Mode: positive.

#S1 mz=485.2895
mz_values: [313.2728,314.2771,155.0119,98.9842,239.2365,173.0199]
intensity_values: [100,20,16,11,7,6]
Lipid LPG 16:0 (C22H45O9P, [M+H]+), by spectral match. Branching and the place of the chain on the backbone are not determined. (lysophosphatidylglycerol). It comes off at 7.1 min.
Peak assignments: 313.2728 C19H37O3+ | 239.2365 C16H31O+

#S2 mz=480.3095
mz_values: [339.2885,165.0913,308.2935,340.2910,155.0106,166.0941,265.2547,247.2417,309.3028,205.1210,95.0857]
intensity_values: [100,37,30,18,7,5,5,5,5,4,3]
Lipid: LPE 18:1 (C23H46NO7P, [M+H]+). It comes off at 7.3 min.
Peak assignments: 339.2885 C21H39O3+ | 308.2935 C20H38NO+ | 247.2417 C18H31+ | 165.0913 C10H13O2+ | 155.0106 C3H8O5P+

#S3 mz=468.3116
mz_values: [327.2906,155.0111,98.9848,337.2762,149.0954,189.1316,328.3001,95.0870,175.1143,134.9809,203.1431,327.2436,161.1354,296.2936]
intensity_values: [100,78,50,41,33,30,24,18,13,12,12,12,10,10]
[M+H]+ of LPE 17:0, C22H46NO7P (rule-based lipid annotation). It comes off at 7.4 min.
Peak assignments: 327.2906 C20H39O3+ | 296.2936 C19H38NO+ | 203.1431 C14H19O+ | 155.0111 C3H8O5P+ | 149.0954 C10H13O+ | 98.9848 H4O4P+

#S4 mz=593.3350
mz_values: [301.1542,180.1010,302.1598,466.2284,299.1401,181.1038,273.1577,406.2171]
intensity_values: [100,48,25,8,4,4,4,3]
Ion C33H45N4O6+, likely [M+H]+ of C33H44N4O6; structure open. Class: Tetrapyrroles and derivatives. It comes off at 7.6 min.
Peak assignments: 301.1542 C17H21N2O3+ | 299.1401 C17H19N2O3+
Candidates for C33H44N4O6 [M+H]+, with the chance of each: 30% Urobilinogen, CCC1=C(C)C(Cc2[nH]c(Cc3[nH]c(CC4NC(=O)C(C)=C4CC)c(C)c3CCC(=O)O)c(CCC(=O)O)c2C)NC1=O | 70% not listed

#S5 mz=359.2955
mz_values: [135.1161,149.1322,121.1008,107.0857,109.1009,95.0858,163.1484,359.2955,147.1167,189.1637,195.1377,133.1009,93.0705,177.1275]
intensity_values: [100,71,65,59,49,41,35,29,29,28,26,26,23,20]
The ion is C24H39O2+. Class: Steroids and steroid derivatives. It comes off at 8.1 min.
Peak assignments: 359.2955 C24H39O2+ (precursor) | 195.1377 C12H19O2+ | 189.1637 C14H21+ | 177.1275 C12H17O+ | 163.1484 C12H19+ | 149.1322 C11H17+ | 147.1167 C11H15+ | 135.1161 C10H15+ | 133.1009 C10H13+ | 121.1008 C9H13+ | 109.1009 C8H13+ | 107.0857 C8H11+ | 95.0858 C7H11+ | 93.0705 C7H9+

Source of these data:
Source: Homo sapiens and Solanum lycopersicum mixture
Acquired on: maXis
Sample: serum percent: 0; material: mixture of human serum (NIST SRM 1950), human fecal extracts and tomato seedling extract; extract: 70/30 methanol/water, SPE Oasis HLB
Title: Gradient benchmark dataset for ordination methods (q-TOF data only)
